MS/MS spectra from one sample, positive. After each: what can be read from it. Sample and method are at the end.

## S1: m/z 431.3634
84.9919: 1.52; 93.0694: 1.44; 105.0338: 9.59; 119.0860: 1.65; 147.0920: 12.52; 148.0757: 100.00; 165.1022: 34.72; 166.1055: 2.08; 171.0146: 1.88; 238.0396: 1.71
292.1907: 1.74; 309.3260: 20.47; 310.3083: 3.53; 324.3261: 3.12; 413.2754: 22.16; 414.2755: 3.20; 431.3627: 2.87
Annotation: Ion C27H47N2O2+, likely [M+H]+ of C27H46N2O2; structure open. Class: Benzene and substituted derivatives. It comes off at 178 s.
Peak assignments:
431.3627 C27H47N2O2+ precursor
309.3260 C20H41N2+
165.1022 C9H13N2O+
148.0757 C9H10NO+
147.0920 C9H11N2+
105.0338 C7H5O+

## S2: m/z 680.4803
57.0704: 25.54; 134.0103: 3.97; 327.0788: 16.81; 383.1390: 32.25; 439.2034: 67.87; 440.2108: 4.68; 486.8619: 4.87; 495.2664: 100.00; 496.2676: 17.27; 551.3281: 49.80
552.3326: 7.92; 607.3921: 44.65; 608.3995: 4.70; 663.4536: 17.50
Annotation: Ion formula C42H67NO4P+; adduct and structure open. It comes off at 183 s.
Peak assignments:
663.4536 C42H64O4P+ loss of NH3
607.3921 C38H56O4P+ loss of C4H11N
551.3281 C34H48O4P+
495.2664 C30H40O4P+
439.2034 C26H32O4P+
383.1390 C22H24O4P+
57.0704 C4H9+

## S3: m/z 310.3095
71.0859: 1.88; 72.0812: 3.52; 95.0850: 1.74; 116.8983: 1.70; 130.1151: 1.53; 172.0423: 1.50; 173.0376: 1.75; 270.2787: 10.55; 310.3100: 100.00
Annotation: Ion C20H40NO+, likely [M+H]+ of C20H39NO; structure open. It comes off at 183 s.
Peak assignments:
310.3100 C20H40NO+ precursor
270.2787 C17H36NO+ loss of C3H4
95.0850 C7H11+
72.0812 C4H10N+
71.0859 C5H11+
Structure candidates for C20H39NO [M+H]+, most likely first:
1-Hexadecanoylpyrrolidine, CCCCCCCCCCCCCCCC(=O)N1CCCC1 0.44
not listed 0.56

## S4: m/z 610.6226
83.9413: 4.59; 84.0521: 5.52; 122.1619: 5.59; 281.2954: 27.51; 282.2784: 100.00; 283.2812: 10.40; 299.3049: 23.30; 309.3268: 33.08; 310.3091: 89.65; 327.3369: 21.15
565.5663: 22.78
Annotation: Ion formula C38H80N3O2+; adduct and structure open. Another ion of the same compound would help confirm this. It comes off at 183 s.
Peak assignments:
565.5663 C36H73N2O2+ loss of C2H7N
327.3369 C20H43N2O+
310.3091 C20H40NO+
309.3268 C20H41N2+
299.3049 C18H39N2O+
282.2784 C18H36NO+
281.2954 C18H37N2+

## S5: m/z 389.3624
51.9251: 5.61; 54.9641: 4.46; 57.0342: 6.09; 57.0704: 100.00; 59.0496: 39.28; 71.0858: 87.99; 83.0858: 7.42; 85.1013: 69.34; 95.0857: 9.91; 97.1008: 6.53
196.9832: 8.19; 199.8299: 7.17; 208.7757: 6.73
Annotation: Ion C23H49O4+, likely [M+H]+ of C23H48O4; structure open. It comes off at 184 s.
Peak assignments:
97.1008 C7H13+
95.0857 C7H11+
85.1013 C6H13+
83.0858 C6H11+
71.0858 C5H11+
59.0496 C3H7O+
57.0704 C4H9+
57.0342 C3H5O+
Structure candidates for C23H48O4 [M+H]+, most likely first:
CCCCCCCCCCCCCCOCC(C)OCC(C)OCC(C)O 0.18
2-[2-(2-tetradecoxypropoxy)propoxy]propan-1-ol, CCCCCCCCCCCCCCOC(C)COC(C)COC(C)CO 0.06
not listed 0.76

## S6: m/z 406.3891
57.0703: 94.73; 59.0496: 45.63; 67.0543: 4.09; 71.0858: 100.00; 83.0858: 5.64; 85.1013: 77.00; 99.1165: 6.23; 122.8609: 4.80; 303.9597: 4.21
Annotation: Ion C23H52NO4+, likely [M+NH4]+ of C23H48O4; structure open. It comes off at 185 s.
Peak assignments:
99.1165 C7H15+
85.1013 C6H13+
83.0858 C6H11+
71.0858 C5H11+
67.0543 C5H7+
59.0496 C3H7O+
57.0703 C4H9+
Structure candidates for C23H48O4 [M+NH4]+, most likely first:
CCCCCCCCCCCCCCOCC(C)OCC(C)OCC(C)O 0.48
2-[2-(2-tetradecoxypropoxy)propoxy]propan-1-ol, CCCCCCCCCCCCCCOC(C)COC(C)COC(C)CO 0.04
not listed 0.48

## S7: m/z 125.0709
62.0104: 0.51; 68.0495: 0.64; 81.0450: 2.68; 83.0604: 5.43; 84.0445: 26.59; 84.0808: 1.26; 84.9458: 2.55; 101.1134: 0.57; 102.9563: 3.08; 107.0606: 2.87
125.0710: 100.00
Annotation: Ion formula C6H9N2O+; adduct and structure open. It comes off at 187 s.
Peak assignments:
125.0710 C6H9N2O+ precursor
107.0606 C6H7N2+ loss of H2O
84.0445 C4H6NO+ loss of C2H3N
83.0604 C4H7N2+ loss of C2H2O
81.0450 C4H5N2+ loss of C2H4O

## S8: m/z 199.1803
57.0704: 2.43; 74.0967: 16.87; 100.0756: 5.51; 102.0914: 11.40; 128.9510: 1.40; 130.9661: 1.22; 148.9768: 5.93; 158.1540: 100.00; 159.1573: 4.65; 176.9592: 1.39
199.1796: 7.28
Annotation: Ion formula C11H23N2O+; adduct and structure open. It comes off at 192 s.
Peak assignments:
199.1796 C11H23N2O+ precursor
158.1540 C9H20NO+ loss of C2H3N
102.0914 C5H12NO+ loss of C6H11N
100.0756 C5H10NO+ loss of C6H13N
74.0967 C4H12N+

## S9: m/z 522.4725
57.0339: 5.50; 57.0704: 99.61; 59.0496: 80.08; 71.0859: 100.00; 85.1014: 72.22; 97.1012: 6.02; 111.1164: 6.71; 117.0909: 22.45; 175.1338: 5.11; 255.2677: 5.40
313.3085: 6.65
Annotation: Ion C29H64NO6+, likely [M+NH4]+ of C29H60O6; structure open. Class: Organooxygen compounds. It comes off at 196 s.
Peak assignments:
255.2677 C17H35O+
175.1338 C9H19O3+
117.0909 C6H13O2+
111.1164 C8H15+
97.1012 C7H13+
85.1014 C6H13+
71.0859 C5H11+
59.0496 C3H7O+
57.0704 C4H9+
57.0339 C3H5O+
Structure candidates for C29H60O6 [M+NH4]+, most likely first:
CCCCCCCCCCCCCCOCC(C)OCC(C)OCC(C)OCC(C)OCC(C)O (in silico) 0.15
not listed 0.85

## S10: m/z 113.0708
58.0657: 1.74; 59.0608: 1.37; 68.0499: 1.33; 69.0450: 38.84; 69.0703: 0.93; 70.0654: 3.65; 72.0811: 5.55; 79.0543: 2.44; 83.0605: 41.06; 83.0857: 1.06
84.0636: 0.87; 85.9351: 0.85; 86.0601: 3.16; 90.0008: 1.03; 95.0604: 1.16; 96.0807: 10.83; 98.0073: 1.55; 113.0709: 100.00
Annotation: Ion formula C5H9N2O+; adduct and structure open. It comes off at 216 s.
Peak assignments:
113.0709 C5H9N2O+ precursor
86.0601 C4H8NO+ loss of HCN
83.0605 C4H7N2+ loss of CH2O
70.0654 C4H8N+ loss of HNCO
69.0450 C3H5N2+ loss of C2H4O
58.0657 C3H8N+ loss of C2HNO

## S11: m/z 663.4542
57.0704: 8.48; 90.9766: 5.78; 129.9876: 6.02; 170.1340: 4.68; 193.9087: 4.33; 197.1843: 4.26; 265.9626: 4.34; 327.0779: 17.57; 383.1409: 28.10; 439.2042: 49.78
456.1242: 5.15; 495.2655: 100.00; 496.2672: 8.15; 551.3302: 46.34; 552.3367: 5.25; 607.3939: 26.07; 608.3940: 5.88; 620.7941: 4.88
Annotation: [M+H]+ of C42H63O4P. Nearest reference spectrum Tris(2,4-di-tert-butylphenyl)phosphate, C(C)(C)(C)c1ccc(OP(=O)(Oc2ccc(C(C)(C)C)cc2C(C)(C)C)Oc2ccc(C(C)(C)C)cc2C(C)(C)C)c(C(C)(C)C)c1; the fit is partial, so an isomer is as likely. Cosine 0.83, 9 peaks. It comes off at 238 s.
Peak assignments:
607.3939 C38H56O4P+ loss of C4H8
551.3302 C34H48O4P+
495.2655 C30H40O4P+
439.2042 C26H32O4P+
383.1409 C22H24O4P+
327.0779 C18H16O4P+

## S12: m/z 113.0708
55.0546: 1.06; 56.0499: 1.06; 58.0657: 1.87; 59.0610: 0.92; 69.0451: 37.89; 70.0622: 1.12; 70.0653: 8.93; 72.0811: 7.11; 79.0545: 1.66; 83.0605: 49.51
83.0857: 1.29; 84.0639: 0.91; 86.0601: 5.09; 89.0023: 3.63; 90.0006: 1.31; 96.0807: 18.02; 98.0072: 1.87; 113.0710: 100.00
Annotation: Ion formula C5H9N2O+; adduct and structure open. It comes off at 272 s.
Peak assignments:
113.0710 C5H9N2O+ precursor
86.0601 C4H8NO+ loss of HCN
83.0605 C4H7N2+ loss of CH2O
70.0653 C4H8N+ loss of HNCO
69.0451 C3H5N2+ loss of C2H4O
Structure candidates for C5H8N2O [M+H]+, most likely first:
OCCn1ccnc1 0.12
not listed 0.88
